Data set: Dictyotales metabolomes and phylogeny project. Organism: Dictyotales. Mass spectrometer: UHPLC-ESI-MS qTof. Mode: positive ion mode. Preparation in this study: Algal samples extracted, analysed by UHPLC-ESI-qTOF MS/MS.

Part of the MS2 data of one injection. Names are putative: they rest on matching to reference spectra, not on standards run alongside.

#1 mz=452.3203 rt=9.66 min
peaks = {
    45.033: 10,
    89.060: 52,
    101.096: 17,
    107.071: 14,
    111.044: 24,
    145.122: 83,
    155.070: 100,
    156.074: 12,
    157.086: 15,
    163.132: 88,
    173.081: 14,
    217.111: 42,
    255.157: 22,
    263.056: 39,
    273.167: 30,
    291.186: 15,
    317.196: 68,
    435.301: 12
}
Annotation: Bis[2-(2-butoxyethoxy)ethyl] hexandioate, CCCCOCCOCCOC(=O)CCCCC(=O)OCCOCCOCCCC or a close isomer (C22H42O8, [M+NH4]+).
Structure candidates for C22H42O8 [M+NH4]+, most likely first: Bis[2-(2-butoxyethoxy)ethyl] hexandioate, CCCCOCCOCCOC(=O)CCCCC(=O)OCCOCCOCCCC 43% | bis[2-[2-(2-methylpropoxy)ethoxy]ethyl] hexanedioate, CC(C)COCCOCCOC(=O)CCCCC(=O)OCCOCCOCC(C)C 5% | none of these 52%

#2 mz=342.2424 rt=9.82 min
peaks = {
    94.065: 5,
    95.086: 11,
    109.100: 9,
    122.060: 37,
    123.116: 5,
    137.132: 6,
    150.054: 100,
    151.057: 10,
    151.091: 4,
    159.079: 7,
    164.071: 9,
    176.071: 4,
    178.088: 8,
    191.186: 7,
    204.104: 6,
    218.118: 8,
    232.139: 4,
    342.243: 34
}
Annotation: Likely formula C22H31NO2 ([M+H]+, ion C22H32NO2+).
Structure candidates for C22H31NO2 [M+H]+, most likely first: C=C1CCCC2C1(C)CCC(C)C2(C)Cc1cc(NC=O)ccc1O 13% | none of these 87%

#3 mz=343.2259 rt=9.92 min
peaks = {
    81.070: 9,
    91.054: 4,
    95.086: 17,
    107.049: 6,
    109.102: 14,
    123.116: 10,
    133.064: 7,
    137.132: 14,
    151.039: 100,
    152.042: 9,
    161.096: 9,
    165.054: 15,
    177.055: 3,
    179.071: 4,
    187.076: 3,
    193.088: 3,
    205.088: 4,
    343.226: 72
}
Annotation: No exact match. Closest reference: 4-hydroxy-3-[(2E,6E)-4-hydroxy-3,7,11-trimethyldodeca-2,6,10-trienyl]benzoic acid, CC(C)=CCCC(C)=CCC(O)C(C)=CCc1cc(C(=O)O)ccc1O ([M+H-H2O]+ 341.2111), shifted by +2.0157 (+H2). Ion formula C22H31O3+. Treat the relationship as a lead only.

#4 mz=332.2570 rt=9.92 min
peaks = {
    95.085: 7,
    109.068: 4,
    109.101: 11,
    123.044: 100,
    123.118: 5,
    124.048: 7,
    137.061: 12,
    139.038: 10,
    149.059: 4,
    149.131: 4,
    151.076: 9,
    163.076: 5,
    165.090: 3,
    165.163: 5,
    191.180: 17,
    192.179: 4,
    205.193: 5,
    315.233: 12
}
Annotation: Ion formula C21H34NO2+; adduct and structure open.

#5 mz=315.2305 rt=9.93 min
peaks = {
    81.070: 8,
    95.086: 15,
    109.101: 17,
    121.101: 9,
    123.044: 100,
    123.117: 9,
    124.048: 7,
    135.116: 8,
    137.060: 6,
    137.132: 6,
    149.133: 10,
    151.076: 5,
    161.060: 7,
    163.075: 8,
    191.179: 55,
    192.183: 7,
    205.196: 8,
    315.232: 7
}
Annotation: Likely formula C21H30O2 ([M+H]+, ion C21H31O2+).
Structure candidates for C21H30O2 [M+H]+, most likely first: CC1=CCC2C(C)(C)CCCC2(C)C1Cc1cc(O)ccc1O 10% | CC1CCC2C(C)(C)CCCC23Oc2ccc(O)cc2CC13C 5% | CC1(C)CCCC2(C)C1CCC1(C)Oc3ccc(O)cc3CC12 5% | CC1(C)CCCC2(C)C1CCC1(C)Oc3cccc(O)c3CC12 4% | CC1CCC2=C(CCCC2(C)C)C1(C)Cc1cc(O)ccc1O 3% | none of these 73%

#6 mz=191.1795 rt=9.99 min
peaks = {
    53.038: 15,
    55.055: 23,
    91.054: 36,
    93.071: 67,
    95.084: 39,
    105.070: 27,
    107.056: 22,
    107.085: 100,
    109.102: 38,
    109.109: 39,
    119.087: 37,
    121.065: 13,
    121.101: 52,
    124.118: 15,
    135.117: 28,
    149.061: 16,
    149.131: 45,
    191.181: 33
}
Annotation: Ion formula C14H23+; adduct and structure open.

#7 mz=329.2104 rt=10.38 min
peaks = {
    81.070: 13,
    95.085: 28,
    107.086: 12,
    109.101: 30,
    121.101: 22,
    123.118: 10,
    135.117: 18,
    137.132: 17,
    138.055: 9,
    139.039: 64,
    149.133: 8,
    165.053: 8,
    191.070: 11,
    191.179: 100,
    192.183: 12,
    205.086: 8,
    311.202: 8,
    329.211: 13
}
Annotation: Level 3: related to the [M+H]+ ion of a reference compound, COC1=CC(=O)C2=C(CC3(C)C(C)CCC4C(C)(C)CCCC43O2)C1=O, with -CH2O (-30.0106 Da). That gives C21H28O3 ([M+H]+). The link is tentative.

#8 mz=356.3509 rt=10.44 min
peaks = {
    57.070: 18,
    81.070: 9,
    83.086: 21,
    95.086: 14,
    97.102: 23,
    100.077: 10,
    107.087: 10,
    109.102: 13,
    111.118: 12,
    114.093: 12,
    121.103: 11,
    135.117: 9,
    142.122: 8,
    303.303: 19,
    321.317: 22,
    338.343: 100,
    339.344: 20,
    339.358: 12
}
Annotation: Likely formula C22H45NO2 ([M+H]+, ion C22H46NO2+). Likely class: Fatty Acyls.

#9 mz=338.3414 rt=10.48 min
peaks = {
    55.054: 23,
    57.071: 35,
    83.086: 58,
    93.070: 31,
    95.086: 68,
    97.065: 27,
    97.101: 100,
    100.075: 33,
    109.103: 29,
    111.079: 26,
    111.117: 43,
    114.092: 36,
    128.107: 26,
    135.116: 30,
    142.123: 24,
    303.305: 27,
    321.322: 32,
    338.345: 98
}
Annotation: [M+H]+ of FA 22:1 amide, C22H43NO; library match, given at the level the spectrum supports. Compound class: fatty acid amide. May be an in-source fragment of 8.

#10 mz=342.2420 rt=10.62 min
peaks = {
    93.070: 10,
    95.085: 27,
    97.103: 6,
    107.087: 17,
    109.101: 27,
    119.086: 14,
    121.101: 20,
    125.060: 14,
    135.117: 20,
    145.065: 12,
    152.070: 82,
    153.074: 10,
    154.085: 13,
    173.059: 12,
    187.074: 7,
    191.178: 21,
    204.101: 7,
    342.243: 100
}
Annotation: Ion formula C22H32NO2+; adduct and structure open. Likely class: Prenol lipids.

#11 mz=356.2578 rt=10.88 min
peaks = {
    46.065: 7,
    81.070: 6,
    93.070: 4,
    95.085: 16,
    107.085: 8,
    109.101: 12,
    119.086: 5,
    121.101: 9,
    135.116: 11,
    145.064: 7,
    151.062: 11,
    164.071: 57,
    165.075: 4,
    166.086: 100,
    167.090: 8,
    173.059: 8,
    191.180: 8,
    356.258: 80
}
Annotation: Likely formula C23H33NO2 ([M+H]+, ion C23H34NO2+). Likely class: Prenol lipids.

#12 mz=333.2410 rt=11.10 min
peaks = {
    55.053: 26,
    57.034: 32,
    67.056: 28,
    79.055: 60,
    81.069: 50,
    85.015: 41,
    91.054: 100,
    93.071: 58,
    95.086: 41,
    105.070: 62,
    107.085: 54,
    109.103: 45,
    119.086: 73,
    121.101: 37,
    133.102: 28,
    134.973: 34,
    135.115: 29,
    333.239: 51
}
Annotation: Not annotated.

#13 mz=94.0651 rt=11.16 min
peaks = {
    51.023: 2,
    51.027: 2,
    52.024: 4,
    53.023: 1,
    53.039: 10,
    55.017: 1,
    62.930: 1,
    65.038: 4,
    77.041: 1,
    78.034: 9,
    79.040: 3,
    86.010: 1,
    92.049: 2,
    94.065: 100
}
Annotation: Ion formula C6H8N+; adduct and structure open.

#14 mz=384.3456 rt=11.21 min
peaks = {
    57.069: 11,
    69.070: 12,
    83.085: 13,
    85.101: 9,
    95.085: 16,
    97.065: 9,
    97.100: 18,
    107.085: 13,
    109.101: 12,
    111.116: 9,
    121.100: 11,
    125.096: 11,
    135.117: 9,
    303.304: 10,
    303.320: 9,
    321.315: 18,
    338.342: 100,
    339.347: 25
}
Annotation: Likely formula C23H45NO3 ([M+H]+, ion C23H46NO3+).

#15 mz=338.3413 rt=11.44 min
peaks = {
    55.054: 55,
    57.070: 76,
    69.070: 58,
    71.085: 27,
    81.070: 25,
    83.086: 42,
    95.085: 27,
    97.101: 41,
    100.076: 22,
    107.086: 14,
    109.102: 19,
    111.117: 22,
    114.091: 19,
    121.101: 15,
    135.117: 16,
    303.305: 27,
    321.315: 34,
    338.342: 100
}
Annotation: Ion formula C22H44NO+; adduct and structure open. Likely class: Fatty Acyls.

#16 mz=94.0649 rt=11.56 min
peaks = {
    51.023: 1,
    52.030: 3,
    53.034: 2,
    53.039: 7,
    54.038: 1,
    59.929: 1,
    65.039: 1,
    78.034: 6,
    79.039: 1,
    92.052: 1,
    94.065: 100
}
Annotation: Ion formula C6H8N+; adduct and structure open. Likely class: Pyridines and derivatives.

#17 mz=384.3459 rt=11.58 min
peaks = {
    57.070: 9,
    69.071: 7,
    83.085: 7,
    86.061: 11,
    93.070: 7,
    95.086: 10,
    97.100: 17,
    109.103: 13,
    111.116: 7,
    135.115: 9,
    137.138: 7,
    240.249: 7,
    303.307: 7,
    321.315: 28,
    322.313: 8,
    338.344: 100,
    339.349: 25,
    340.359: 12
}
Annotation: Likely formula C23H45NO3 ([M+H]+, ion C23H46NO3+).
